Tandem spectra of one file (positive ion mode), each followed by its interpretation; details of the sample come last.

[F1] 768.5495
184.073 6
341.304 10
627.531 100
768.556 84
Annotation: Ion formula C43H79NO8P+; adduct and structure open. Estimated probability 0.98. Eluted at 7.1 min.
Peak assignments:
184.073 C5H15NO4P+
341.304 C21H41O3+
627.531 C41H71O4+
768.556 C43H79NO8P+ precursor

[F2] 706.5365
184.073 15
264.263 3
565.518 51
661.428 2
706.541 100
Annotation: Ion formula C38H77NO8P+; adduct and structure open. Estimated probability 0.98. Eluted at 7.1 min.
Peak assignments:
184.073 C5H15NO4P+
565.518 C36H69O4+
706.541 C38H77NO8P+ precursor

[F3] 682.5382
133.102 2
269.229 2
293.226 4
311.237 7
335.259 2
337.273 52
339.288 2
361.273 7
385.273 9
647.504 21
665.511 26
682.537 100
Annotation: [M+NH4]+ of DG 40:8, C43H68O5 (rule-based lipid annotation). Eluted at 7.2 min.
Peak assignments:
293.226 C22H29+
311.237 C22H31O+
337.273 C21H37O3+
339.288 C21H39O3+
361.273 C23H37O3+
385.273 C25H37O3+
647.504 C43H67O4+
665.511 C43H69O5+
682.537 C43H72NO5+ precursor

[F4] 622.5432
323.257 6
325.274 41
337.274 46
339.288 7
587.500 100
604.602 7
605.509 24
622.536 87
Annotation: Ion formula probably C38H72NO5+. Eluted at 7.5 min.
Peak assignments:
323.257 C20H35O3+
325.274 C20H37O3+
337.274 C21H37O3+
339.288 C21H39O3+
587.500 C38H67O4+
605.509 C38H69O5+
622.536 C38H72NO5+ precursor

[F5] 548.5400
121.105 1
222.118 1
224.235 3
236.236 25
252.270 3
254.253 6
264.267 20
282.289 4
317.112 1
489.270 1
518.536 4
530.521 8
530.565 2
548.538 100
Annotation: Lipid: Cer 36:1;O2 (C36H71NO3, [M+H-H2O]+). Eluted at 7.5 min.
Peak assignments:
236.236 C16H30N+
252.270 C17H34N+
264.267 C18H34N+
548.538 C36H70NO2+ precursor

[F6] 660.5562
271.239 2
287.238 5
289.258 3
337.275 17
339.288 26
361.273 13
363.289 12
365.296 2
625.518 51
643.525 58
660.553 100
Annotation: [M+NH4]+ of DG 38:5, C41H70O5 (rule-based lipid annotation). Eluted at 7.6 min.
Peak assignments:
287.238 C20H31O+
337.275 C21H37O3+
339.288 C21H39O3+
361.273 C23H37O3+
363.289 C23H39O3+
625.518 C41H69O4+
643.525 C41H71O5+
660.553 C41H74NO5+ precursor

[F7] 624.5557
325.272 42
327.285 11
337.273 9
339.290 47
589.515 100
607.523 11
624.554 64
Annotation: Head-group and chain ions give diacylglycerol: DG 17:1_18:1, C38H70O5, [M+NH4]+. Eluted at 7.8 min.
Peak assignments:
325.272 C20H37O3+
337.273 C21H37O3+
339.290 C21H39O3+
589.515 C38H69O4+
624.554 C38H74NO5+ precursor

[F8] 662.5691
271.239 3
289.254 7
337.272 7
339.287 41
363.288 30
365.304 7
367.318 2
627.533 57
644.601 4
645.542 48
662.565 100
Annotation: Level 3: DG 18:1_20:3 | C41H72O5 | [M+NH4]+. Eluted at 7.9 min.
Peak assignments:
289.254 C20H33O+
337.272 C21H37O3+
339.287 C21H39O3+
363.288 C23H39O3+
365.304 C23H41O3+
627.533 C41H71O4+
645.542 C41H73O5+
662.565 C41H76NO5+ precursor

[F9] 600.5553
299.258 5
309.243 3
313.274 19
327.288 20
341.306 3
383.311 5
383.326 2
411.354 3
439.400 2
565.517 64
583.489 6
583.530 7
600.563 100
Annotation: Fragments are those of a diacylglycerol. Mass fits DG 16:0_17:0, C36H70O5, as [M+NH4]+. Eluted at 8.1 min.
Peak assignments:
299.258 C18H35O3+
309.243 C19H33O3+
313.274 C19H37O3+
327.288 C20H39O3+
341.306 C21H41O3+
565.517 C36H69O4+
583.530 C36H71O5+
600.563 C36H74NO5+ precursor

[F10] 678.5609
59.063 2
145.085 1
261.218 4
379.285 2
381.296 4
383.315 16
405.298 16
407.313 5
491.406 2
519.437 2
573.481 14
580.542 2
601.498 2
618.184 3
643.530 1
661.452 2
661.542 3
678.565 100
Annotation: C41H76NO6+; most likely C41H72O6 as [M+NH4]+. No structure assigned. Likely class: Glycerolipids. Estimated probability 0.94. Eluted at 8.3 min.
Peak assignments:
145.085 C7H13O3+
379.285 C23H39O4+
383.315 C23H43O4+
405.298 C25H41O4+
407.313 C25H43O4+
491.406 C31H55O4+
519.437 C33H59O4+
643.530 C41H71O5+
661.542 C41H73O6+
678.565 C41H76NO6+ precursor

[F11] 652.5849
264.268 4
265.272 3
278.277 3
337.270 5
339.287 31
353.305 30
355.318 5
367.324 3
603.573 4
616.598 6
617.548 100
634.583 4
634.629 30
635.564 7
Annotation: Head-group and chain ions give diacylglycerol: DG 18:1_19:1, C40H74O5, [M+NH4]+. Eluted at 8.4 min.
Peak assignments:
339.287 C21H39O3+
353.305 C22H41O3+
355.318 C22H43O3+
617.548 C40H73O4+
635.564 C40H75O5+

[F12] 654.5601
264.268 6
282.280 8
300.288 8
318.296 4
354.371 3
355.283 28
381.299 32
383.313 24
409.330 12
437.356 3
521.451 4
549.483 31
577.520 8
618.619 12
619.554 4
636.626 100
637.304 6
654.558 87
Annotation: Lipid: TG 36:1 (C39H72O6, [M+NH4]+). Only the total of carbons and double bonds is known. Eluted at 8.5 min.
Peak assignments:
264.268 C18H34N+
282.280 C18H36NO+
300.288 C18H38NO2+
355.283 C21H39O4+
381.299 C23H41O4+
383.313 C23H43O4+
409.330 C25H45O4+
549.483 C35H65O4+
577.520 C37H69O4+

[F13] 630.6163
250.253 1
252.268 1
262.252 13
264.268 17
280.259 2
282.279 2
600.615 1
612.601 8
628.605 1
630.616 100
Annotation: Ion formula C42H80NO2+; adduct and structure open. Estimated probability 1.00. Eluted at 8.6 min.
Peak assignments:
250.253 C17H32N+
252.268 C17H34N+
262.252 C18H32N+
264.268 C18H34N+
282.279 C18H36NO+
630.616 C42H80NO2+ precursor

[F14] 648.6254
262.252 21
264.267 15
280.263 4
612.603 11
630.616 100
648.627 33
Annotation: C42H82NO3+; most likely C42H81NO3 as [M+H]+. No structure assigned. Estimated probability 0.99. Eluted at 8.6 min.
Peak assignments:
262.252 C18H32N+
264.267 C18H34N+
612.603 C42H78NO+
630.616 C42H80NO2+
648.627 C42H82NO3+ precursor

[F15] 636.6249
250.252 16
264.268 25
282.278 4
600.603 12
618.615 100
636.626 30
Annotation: Ion formula C41H82NO3+; adduct and structure open. Estimated probability 1.00. Eluted at 8.8 min.
Peak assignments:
250.252 C17H32N+
264.268 C18H34N+
600.603 C41H78NO+
618.615 C41H80NO2+
636.626 C41H82NO3+ precursor

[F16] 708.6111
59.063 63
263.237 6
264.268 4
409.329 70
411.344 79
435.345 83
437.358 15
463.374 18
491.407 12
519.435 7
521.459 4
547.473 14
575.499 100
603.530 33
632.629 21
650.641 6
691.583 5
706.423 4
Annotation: Ion formula C43H82NO6+; adduct and structure open. Estimated probability 1.00. Eluted at 8.9 min.
Peak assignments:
263.237 C18H31O+
409.329 C25H45O4+
411.344 C25H47O4+
435.345 C27H47O4+
491.407 C31H55O4+
521.459 C33H61O4+
547.473 C35H63O4+
575.499 C37H67O4+
603.530 C39H71O4+
691.583 C43H79O6+

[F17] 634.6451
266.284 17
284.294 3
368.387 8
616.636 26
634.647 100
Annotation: Ion formula C42H84NO2+; adduct and structure open. Estimated probability 1.00. Eluted at 9.1 min.
Peak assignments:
266.284 C18H36N+
284.294 C18H38NO+
368.387 C24H50NO+
616.636 C42H82NO+
634.647 C42H84NO2+ precursor

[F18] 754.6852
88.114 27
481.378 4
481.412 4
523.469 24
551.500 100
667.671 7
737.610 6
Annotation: C46H92NO6+; most likely C46H88O6 as [M+NH4]+. No structure assigned. Estimated probability 0.96. Eluted at 9.2 min.
Peak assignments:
523.469 C33H63O4+
551.500 C35H67O4+

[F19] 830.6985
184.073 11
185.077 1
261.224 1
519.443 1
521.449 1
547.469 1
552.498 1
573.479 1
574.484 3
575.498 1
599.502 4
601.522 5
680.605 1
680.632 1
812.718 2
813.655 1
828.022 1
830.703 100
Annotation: Level 3: PC O-40:1 | C48H96NO7P | [M+H]+. Eluted at 9.2 min.
Peak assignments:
184.073 C5H15NO4P+
552.498 C34H66NO4+
680.605 C42H83NO3P+
680.632 C46H82NO2+
830.703 C48H97NO7P+ precursor

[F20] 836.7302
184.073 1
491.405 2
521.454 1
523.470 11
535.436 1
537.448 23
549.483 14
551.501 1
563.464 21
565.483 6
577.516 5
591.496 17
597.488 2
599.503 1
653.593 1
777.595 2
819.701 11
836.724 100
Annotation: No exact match. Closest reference: TG 47:1 ([M+NH4]+ 808.7389), shifted by +27.9949 (+CO). So [M+NH4]+ of C51H94O7. The formula is firmer than the structure. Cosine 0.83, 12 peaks. Eluted at 9.2 min.
Peak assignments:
521.454 C33H61O4+
523.470 C33H63O4+
535.436 C33H59O5+
537.448 C33H61O5+
549.483 C35H65O4+
551.501 C35H67O4+
563.464 C35H63O5+
565.483 C35H65O5+
577.516 C37H69O4+
591.496 C37H67O5+
836.724 C51H98NO7+ precursor

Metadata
Species: Homo sapiens
Run details: material: serum; treatment: subcutaneous leptin; method: positive mode QTOF; clinical group: fatty liver disease (NAFLD); time: baseline
Project: Metabolomics Workbench ST000677 - GNPS - Nonalcoholic steatohepatitis (NASH) changes with S.Q. Leptin administrations
Tags: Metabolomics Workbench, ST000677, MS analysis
